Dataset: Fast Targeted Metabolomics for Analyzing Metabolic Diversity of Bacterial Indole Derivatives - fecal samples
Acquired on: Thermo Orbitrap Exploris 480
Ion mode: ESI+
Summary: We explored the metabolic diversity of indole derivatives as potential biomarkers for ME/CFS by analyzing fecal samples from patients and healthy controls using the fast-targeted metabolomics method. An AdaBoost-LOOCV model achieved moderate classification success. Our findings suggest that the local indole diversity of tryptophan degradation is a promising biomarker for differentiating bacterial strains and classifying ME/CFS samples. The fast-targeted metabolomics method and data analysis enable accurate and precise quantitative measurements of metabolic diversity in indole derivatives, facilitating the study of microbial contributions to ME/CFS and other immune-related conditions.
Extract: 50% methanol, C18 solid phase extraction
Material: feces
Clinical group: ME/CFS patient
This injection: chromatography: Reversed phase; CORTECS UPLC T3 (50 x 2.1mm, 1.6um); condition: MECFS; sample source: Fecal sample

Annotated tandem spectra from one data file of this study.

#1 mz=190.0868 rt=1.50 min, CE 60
55.054:59 <C4H7+>
58.065:52 <C3H8N+>
67.055:36 <C5H7+>
84.081:33
86.061:54 <C4H8NO+>
105.071:58 <C8H9+>
120.081:100 <C8H10N+>
130.066:58 <C9H8N+>
144.082:77 <C10H10N+>
145.066:34 <C10H9O+>
154.035:31
162.055:34 <C9H8NO2+>
172.097:41
190.087:65 <C11H12NO2+ precursor>
Which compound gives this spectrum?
Composition C11H12NO2+; not identified further. Estimated probability 0.99.
Ranked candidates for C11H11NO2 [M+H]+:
- Indole-3-propionic acid, O=C(O)CCc1c[nH]c2ccccc12 (13%)
- something else (87%)

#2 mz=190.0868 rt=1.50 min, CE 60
55.055:100 <C4H7+>
56.050:49 <C3H6N+>
57.034:49 <C3H5O+>
58.066:72 <C3H8N+>
86.061:51 <C4H8NO+>
91.055:65 <C7H7+>
105.071:62 <C8H9+>
120.081:84 <C8H10N+>
130.066:89 <C9H8N+>
132.081:45 <C9H10N+>
144.081:95 <C10H10N+>
145.066:69 <C10H9O+>
162.092:64 <C10H12NO+>
190.087:51 <C11H12NO2+ precursor>
What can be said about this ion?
C11H12NO2+; most likely C11H11NO2 as [M+H]+. No structure assigned. Estimated probability 0.84.
Ranked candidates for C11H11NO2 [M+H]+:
- Indole-3-propionic acid, O=C(O)CCc1c[nH]c2ccccc12 (16%)
- 2-hydroxy-3-(1H-indol-3-yl)propanal, O=CC(O)Cc1c[nH]c2ccccc12 (4%)
- something else (80%)

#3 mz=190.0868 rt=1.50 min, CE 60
55.054:100 <C4H7+>
56.050:57 <C3H6N+>
58.065:51 <C3H8N+>
72.081:43
86.060:49 <C4H8NO+>
106.066:35 <C7H8N+>
106.074:43
120.081:61 <C8H10N+>
120.090:44
130.066:59 <C9H8N+>
144.082:87 <C10H10N+>
162.092:44 <C10H12NO+>
172.098:54
190.087:75 <C11H12NO2+ precursor>
Best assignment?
Composition C11H12NO2+; not identified further. Estimated probability 0.99.

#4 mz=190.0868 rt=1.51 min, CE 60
55.055:55 <C4H7+>
56.050:46 <C3H6N+>
58.065:67 <C3H8N+>
86.061:66 <C4H8NO+>
91.055:46 <C7H7+>
105.070:54 <C8H9+>
118.066:51 <C8H8N+>
120.081:71 <C8H10N+>
130.066:59 <C9H8N+>
144.081:100 <C10H10N+>
147.068:35 <C9H9NO+•>
162.056:71 <C9H8NO2+>
162.093:48 <C10H12NO+>
190.087:52 <C11H12NO2+ precursor>
Identity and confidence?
Composition C11H12NO2+; not identified further. Estimated probability 0.95.
Ranked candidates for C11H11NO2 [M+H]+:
- 1H-indol-3-ylmethyl acetate, CC(=O)OCc1c[nH]c2ccccc12 (in silico) (10%)
- something else (90%)

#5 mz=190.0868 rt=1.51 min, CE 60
55.055:81 <C4H7+>
56.050:55 <C3H6N+>
58.065:74 <C3H8N+>
70.065:50 <C4H8N+>
72.081:74
82.066:75 <C5H8N+>
86.060:74 <C4H8NO+>
105.070:62 <C8H9+>
120.081:69 <C8H10N+>
130.066:100 <C9H8N+>
144.081:94 <C10H10N+>
162.055:56 <C9H8NO2+>
162.092:71 <C10H12NO+>
190.087:88 <C11H12NO2+ precursor>
Annotation?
Composition C11H12NO2+; not identified further. Estimated probability 0.97.

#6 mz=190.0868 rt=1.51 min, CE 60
55.054:73 <C4H7+>
56.050:47 <C3H6N+>
58.065:81 <C3H8N+>
70.065:47 <C4H8N+>
86.060:83 <C4H8NO+>
101.060:52 <C5H9O2+>
105.070:65 <C8H9+>
119.086:49 <C9H11+>
120.082:49 <C8H10N+>
130.066:61 <C9H8N+>
134.097:57 <C9H12N+>
144.081:73 <C10H10N+>
154.123:67
190.087:100 <C11H12NO2+ precursor>
Identity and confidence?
Composition C11H12NO2+; not identified further. Estimated probability 0.96.

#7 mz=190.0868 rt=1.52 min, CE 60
55.055:95 <C4H7+>
56.050:46 <C3H6N+>
57.034:42 <C3H5O+>
58.065:73 <C3H8N+>
70.065:56 <C4H8N+>
72.081:49
86.061:77 <C4H8NO+>
91.055:50 <C7H7+>
105.070:51 <C8H9+>
130.066:82 <C9H8N+>
144.081:100 <C10H10N+>
154.069:35
162.092:49 <C10H12NO+>
190.087:90 <C11H12NO2+ precursor>
Annotation?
Composition C11H12NO2+; not identified further. Estimated probability 0.99.

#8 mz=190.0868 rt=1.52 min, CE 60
55.055:64 <C4H7+>
56.050:32 <C3H6N+>
57.034:35 <C3H5O+>
58.065:38 <C3H8N+>
72.081:37
86.061:38 <C4H8NO+>
105.071:32 <C8H9+>
106.074:30
118.066:29 <C8H8N+>
130.066:77 <C9H8N+>
144.081:100 <C10H10N+>
145.065:32 <C10H9O+>
162.056:29 <C9H8NO2+>
190.087:48 <C11H12NO2+ precursor>
Identity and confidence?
Composition C11H12NO2+; not identified further. Estimated probability 0.99.

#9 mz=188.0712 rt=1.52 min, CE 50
55.054:19
72.081:23
83.050:19 <C5H7O+>
84.045:30 <C4H6NO+>
84.081:22
86.097:25
100.076:29
118.066:71 <C8H8N+>
132.082:20 <C9H10N+>
144.081:30 <C10H10N+>
146.061:100 <C9H8NO+>
160.076:71 <C10H10NO+>
170.061:24 <C11H8NO+>
188.072:50 <C11H10NO2+ precursor>
What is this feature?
Composition C11H10NO2+; not identified further. Estimated probability 1.00.

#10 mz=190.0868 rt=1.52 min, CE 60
55.018:29 <C3H3O+>
55.055:38 <C4H7+>
58.065:25 <C3H8N+>
72.081:22
86.060:31 <C4H8NO+>
91.055:29 <C7H7+>
105.071:41 <C8H9+>
118.066:22 <C8H8N+>
120.082:22 <C8H10N+>
130.066:100 <C9H8N+>
144.081:74 <C10H10N+>
162.056:26 <C9H8NO2+>
162.092:22 <C10H12NO+>
190.087:46 <C11H12NO2+ precursor>
What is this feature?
Composition C11H12NO2+; not identified further. Estimated probability 1.00.

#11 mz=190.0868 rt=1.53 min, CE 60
55.018:21 <C3H3O+>
55.054:11 <C4H7+>
56.050:9 <C3H6N+>
58.065:9 <C3H8N+>
72.081:9
86.060:10 <C4H8NO+>
91.055:11 <C7H7+>
105.070:11 <C8H9+>
118.066:8 <C8H8N+>
130.066:100 <C9H8N+>
144.081:19 <C10H10N+>
147.068:8
162.092:9 <C10H12NO+>
190.087:11 <C11H12NO2+ precursor>
Which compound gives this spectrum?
Composition C11H12NO2+; not identified further. Estimated probability 1.00.

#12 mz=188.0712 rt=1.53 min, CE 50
56.050:20 <C3H6N+>
70.065:19
72.081:25
84.045:23 <C4H6NO+>
86.097:20
100.076:32
118.066:61 <C8H8N+>
132.081:22 <C9H10N+>
142.124:20
144.082:23 <C10H10N+>
146.061:100 <C9H8NO+>
160.077:25 <C10H10NO+>
170.061:18 <C11H8NO+>
188.072:32 <C11H10NO2+ precursor>
What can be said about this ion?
Composition C11H10NO2+; not identified further. Estimated probability 1.00.

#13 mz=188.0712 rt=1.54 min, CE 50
55.054:19
56.050:20 <C3H6N+>
72.081:36
82.065:18
84.045:20 <C4H6NO+>
84.081:24
86.060:21
100.076:38
118.066:89 <C8H8N+>
144.081:28 <C10H10N+>
146.061:100 <C9H8NO+>
160.077:31 <C10H10NO+>
170.061:25 <C11H8NO+>
188.071:33 <C11H10NO2+ precursor>
Best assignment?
Composition C11H10NO2+; not identified further. Estimated probability 1.00.

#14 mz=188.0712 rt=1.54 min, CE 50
56.050:19 <C3H6N+>
72.081:27
84.045:29 <C4H6NO+>
84.081:15
86.097:26
100.076:44
118.065:73 <C8H8N+>
128.071:17
144.082:25 <C10H10N+>
146.061:100 <C9H8NO+>
146.105:16
160.076:22 <C10H10NO+>
160.097:15
188.072:37 <C11H10NO2+ precursor>
Which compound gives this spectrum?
Composition C11H10NO2+; not identified further. Estimated probability 1.00.

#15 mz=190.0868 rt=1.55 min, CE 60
55.018:33 <C3H3O+>
55.054:29 <C4H7+>
58.065:16 <C3H8N+>
72.081:15
86.060:26 <C4H8NO+>
91.055:60 <C7H7+>
105.071:25 <C8H9+>
116.050:15 <C8H6N+>
117.071:19 <C9H9+>
118.066:18 <C8H8N+>
130.066:100 <C9H8N+>
144.081:49 <C10H10N+>
162.092:18 <C10H12NO+>
190.087:25 <C11H12NO2+ precursor>
Annotation?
Composition C11H12NO2+; not identified further. Estimated probability 1.00.

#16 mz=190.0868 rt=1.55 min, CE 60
55.018:21 <C3H3O+>
55.055:38 <C4H7+>
56.050:15 <C3H6N+>
58.065:29 <C3H8N+>
82.066:15 <C5H8N+>
86.060:22 <C4H8NO+>
91.055:58 <C7H7+>
105.071:27 <C8H9+>
117.070:16 <C9H9+>
118.066:19 <C8H8N+>
130.066:100 <C9H8N+>
144.082:49 <C10H10N+>
162.092:18 <C10H12NO+>
190.088:32 <C11H12NO2+ precursor>
What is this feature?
C11H12NO2+; most likely C11H11NO2 as [M+H]+. No structure assigned. Estimated probability 0.95.

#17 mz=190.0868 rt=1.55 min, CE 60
55.055:66 <C4H7+>
56.050:50 <C3H6N+>
58.065:37 <C3H8N+>
70.066:24 <C4H8N+>
72.081:27
84.081:21
86.060:44 <C4H8NO+>
86.097:24
91.055:47 <C7H7+>
105.070:53 <C8H9+>
130.066:100 <C9H8N+>
144.081:28 <C10H10N+>
145.065:31 <C10H9O+>
190.087:47 <C11H12NO2+ precursor>
Identity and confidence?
Composition C11H12NO2+; not identified further. Estimated probability 0.95.
Ranked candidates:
- [(1R)-2-cyano-1-phenylethyl] acetate, CC(=O)OC(CC#N)c1ccccc1 as [M+H]+ (6%)
- Indole-3-propionic acid, O=C(O)CCc1c[nH]c2ccccc12 as [M+H]+ (5%)
- Phenylpropionylglycine, O=C(O)CNC(=O)CCc1ccccc1 as [M+H-H2O]+ (4%)
- something else (85%)

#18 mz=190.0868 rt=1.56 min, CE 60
55.055:49 <C4H7+>
56.050:39 <C3H6N+>
58.065:37 <C3H8N+>
67.054:33 <C5H7+>
70.066:36 <C4H8N+>
72.081:34
82.065:34 <C5H8N+>
86.060:68 <C4H8NO+>
91.055:37 <C7H7+>
105.070:39 <C8H9+>
120.081:41 <C8H10N+>
130.066:100 <C9H8N+>
144.082:62 <C10H10N+>
162.092:31 <C10H12NO+>
What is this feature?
Composition C11H12NO2+; not identified further. Estimated probability 0.99.

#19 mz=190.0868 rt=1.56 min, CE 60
55.055:86 <C4H7+>
58.065:65 <C3H8N+>
72.081:53
82.066:44 <C5H8N+>
84.081:57
86.060:50 <C4H8NO+>
100.076:42
105.070:37 <C8H9+>
118.066:36 <C8H8N+>
130.066:100 <C9H8N+>
134.061:45 <C8H8NO+>
144.082:55 <C10H10N+>
145.065:47 <C10H9O+>
190.087:50 <C11H12NO2+ precursor>
What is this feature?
C11H12NO2+; most likely C11H11NO2 as [M+H]+. No structure assigned. Estimated probability 0.83.

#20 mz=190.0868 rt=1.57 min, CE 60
43.018:29 <C2H3O+>
55.054:100 <C4H7+>
57.034:27 <C3H5O+>
58.065:43 <C3H8N+>
68.050:27 <C4H6N+>
72.081:39
86.060:63 <C4H8NO+>
91.055:53 <C7H7+>
105.070:50 <C8H9+>
130.065:51 <C9H8N+>
144.082:56 <C10H10N+>
145.066:38 <C10H9O+>
162.092:41 <C10H12NO+>
190.087:47 <C11H12NO2+ precursor>
Which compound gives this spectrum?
Composition C11H12NO2+; not identified further. Estimated probability 0.99.

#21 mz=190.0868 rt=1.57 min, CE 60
55.055:94 <C4H7+>
56.050:45 <C3H6N+>
58.065:88 <C3H8N+>
70.065:44 <C4H8N+>
84.081:43
86.061:50 <C4H8NO+>
91.055:94 <C7H7+>
105.070:78 <C8H9+>
117.070:44 <C9H9+>
130.066:68 <C9H8N+>
144.081:90 <C10H10N+>
145.065:36 <C10H9O+>
162.055:46 <C9H8NO2+>
190.087:100 <C11H12NO2+ precursor>
Identity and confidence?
Composition C11H12NO2+; not identified further. Estimated probability 0.99.

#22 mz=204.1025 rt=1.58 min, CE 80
55.054:45 <C4H7+>
56.050:31 <C3H6N+>
68.050:25 <C4H6N+>
69.034:30 <C4H5O+>
70.065:36 <C4H8N+>
82.066:23 <C5H8N+>
84.045:100 <C4H6NO+>
91.055:43 <C7H7+>
94.066:23 <C6H8N+>
96.045:41 <C5H6NO+>
98.061:30 <C5H8NO+>
130.066:26 <C9H8N+>
132.081:25 <C9H10N+>
144.081:40 <C10H10N+>
Identity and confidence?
Composition C12H14NO2+; not identified further. Estimated probability 0.92.

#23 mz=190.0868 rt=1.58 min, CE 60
44.050:38 <C2H6N+>
55.054:100 <C4H7+>
56.050:45 <C3H6N+>
58.065:44 <C3H8N+>
70.066:44 <C4H8N+>
84.081:37
86.060:66 <C4H8NO+>
91.054:34 <C7H7+>
105.070:48 <C8H9+>
130.066:64 <C9H8N+>
144.081:62 <C10H10N+>
145.065:45 <C10H9O+>
162.092:35 <C10H12NO+>
190.088:55 <C11H12NO2+ precursor>
What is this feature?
Composition C11H12NO2+; not identified further. Estimated probability 0.99.

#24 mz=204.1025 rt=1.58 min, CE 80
55.054:47 <C4H7+>
56.050:21 <C3H6N+>
57.034:22 <C3H5O+>
72.081:20 <C4H10N+>
79.055:22 <C6H7+>
80.050:25 <C5H6N+>
81.034:24 <C5H5O+>
84.045:100 <C4H6NO+>
91.054:22 <C7H7+>
96.045:24 <C5H6NO+>
105.070:42 <C8H9+>
118.066:21 <C8H8N+>
130.066:25 <C9H8N+>
144.082:23 <C10H10N+>
What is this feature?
Composition C12H14NO2+; not identified further. Estimated probability 0.95.

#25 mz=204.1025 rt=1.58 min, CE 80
55.054:60 <C4H7+>
56.050:39 <C3H6N+>
57.034:31 <C3H5O+>
67.054:25 <C5H7+>
68.050:23 <C4H6N+>
70.066:32 <C4H8N+>
79.054:25 <C6H7+>
81.070:22 <C6H9+>
84.045:100 <C4H6NO+>
84.081:31 <C5H10N+>
91.055:33 <C7H7+>
96.045:42 <C5H6NO+>
103.055:23 <C8H7+>
106.074:26
What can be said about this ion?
Composition C12H14NO2+; not identified further. Estimated probability 0.96.

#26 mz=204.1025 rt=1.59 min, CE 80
55.018:40 <C3H3O+>
55.054:46 <C4H7+>
57.034:35 <C3H5O+>
60.045:29 <C2H6NO+>
68.050:38 <C4H6N+>
69.034:31 <C4H5O+>
70.066:41 <C4H8N+>
84.045:100 <C4H6NO+>
91.055:26 <C7H7+>
96.045:29 <C5H6NO+>
105.070:53 <C8H9+>
110.060:28 <C6H8NO+>
154.098:30
158.097:23 <C11H12N+>
Identity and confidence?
Composition C12H14NO2+; not identified further. Estimated probability 0.94.

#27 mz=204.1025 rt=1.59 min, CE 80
55.054:46 <C4H7+>
56.050:29 <C3H6N+>
67.055:32 <C5H7+>
70.065:30 <C4H8N+>
72.045:24 <C3H6NO+>
79.055:34 <C6H7+>
84.045:100 <C4H6NO+>
91.055:35 <C7H7+>
98.061:31 <C5H8NO+>
105.070:34 <C8H9+>
108.139:21
115.055:22 <C9H7+>
118.066:40 <C8H8N+>
144.090:24
Which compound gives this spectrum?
Composition C12H14NO2+; not identified further. Estimated probability 0.93.

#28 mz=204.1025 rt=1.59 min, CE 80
55.054:38 <C4H7+>
57.034:31 <C3H5O+>
67.055:33 <C5H7+>
68.050:39 <C4H6N+>
70.065:32 <C4H8N+>
84.045:100 <C4H6NO+>
91.055:65 <C7H7+>
92.058:35
96.045:39 <C5H6NO+>
103.055:28 <C8H7+>
106.066:25 <C7H8N+>
118.066:33 <C8H8N+>
120.089:33
144.081:34 <C10H10N+>
Which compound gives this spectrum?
Composition C12H14NO2+; not identified further. Estimated probability 0.95.

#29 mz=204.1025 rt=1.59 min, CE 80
55.054:59 <C4H7+>
56.050:63 <C3H6N+>
57.034:44 <C3H5O+>
68.050:57 <C4H6N+>
70.065:37 <C4H8N+>
80.050:39 <C5H6N+>
84.045:100 <C4H6NO+>
91.055:78 <C7H7+>
103.055:41 <C8H7+>
105.071:45 <C8H9+>
115.055:40 <C9H7+>
118.066:49 <C8H8N+>
120.081:39 <C8H10N+>
154.185:39
What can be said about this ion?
Composition C12H14NO2+; not identified further. Estimated probability 0.92.

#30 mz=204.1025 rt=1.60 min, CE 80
55.054:41 <C4H7+>
67.054:24 <C5H7+>
68.050:27 <C4H6N+>
70.066:26 <C4H8N+>
80.050:24 <C5H6N+>
81.034:30 <C5H5O+>
81.070:27 <C6H9+>
84.045:100 <C4H6NO+>
84.081:23 <C5H10N+>
91.055:69 <C7H7+>
92.058:26
103.055:23 <C8H7+>
105.070:30 <C8H9+>
106.074:32
Identity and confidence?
Composition C12H14NO2+; not identified further. Estimated probability 0.98.

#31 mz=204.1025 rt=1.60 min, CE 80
53.039:25 <C4H5+>
55.054:47 <C4H7+>
56.050:53 <C3H6N+>
57.034:36 <C3H5O+>
67.054:31 <C5H7+>
70.065:58 <C4H8N+>
80.050:35 <C5H6N+>
84.045:100 <C4H6NO+>
84.081:25 <C5H10N+>
91.054:42 <C7H7+>
98.060:27 <C5H8NO+>
103.055:24 <C8H7+>
105.070:43 <C8H9+>
144.082:27 <C10H10N+>
What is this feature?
Composition C12H14NO2+; not identified further. Estimated probability 0.94.
Ranked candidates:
- O=C1CCC2OCC(c3ccccc3)N12 as [M+H]+ (18%)
- OC1CNC2COC(c3ccccc3)OC12 as [M+H-H2O]+ (4%)
- something else (78%)

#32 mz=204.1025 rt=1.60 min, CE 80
55.055:40 <C4H7+>
56.050:68 <C3H6N+>
57.034:41 <C3H5O+>
68.050:42 <C4H6N+>
79.055:34 <C6H7+>
84.045:100 <C4H6NO+>
91.054:47 <C7H7+>
98.060:31 <C5H8NO+>
103.055:40 <C8H7+>
105.070:47 <C8H9+>
106.074:30
130.066:57 <C9H8N+>
132.081:29 <C9H10N+>
144.081:53 <C10H10N+>
Identity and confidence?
Composition C12H14NO2+; not identified further. Estimated probability 0.97.

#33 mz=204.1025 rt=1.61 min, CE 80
55.018:24 <C3H3O+>
55.054:43 <C4H7+>
56.050:28 <C3H6N+>
57.034:24 <C3H5O+>
59.049:24 <C3H7O+>
68.050:45 <C4H6N+>
70.065:29 <C4H8N+>
81.034:30 <C5H5O+>
84.045:100 <C4H6NO+>
91.054:30 <C7H7+>
96.045:32 <C5H6NO+>
103.055:31 <C8H7+>
121.089:23 <C8H11N+•>
144.081:24 <C10H10N+>
Which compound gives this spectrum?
Composition C12H14NO2+; not identified further. Estimated probability 0.92.
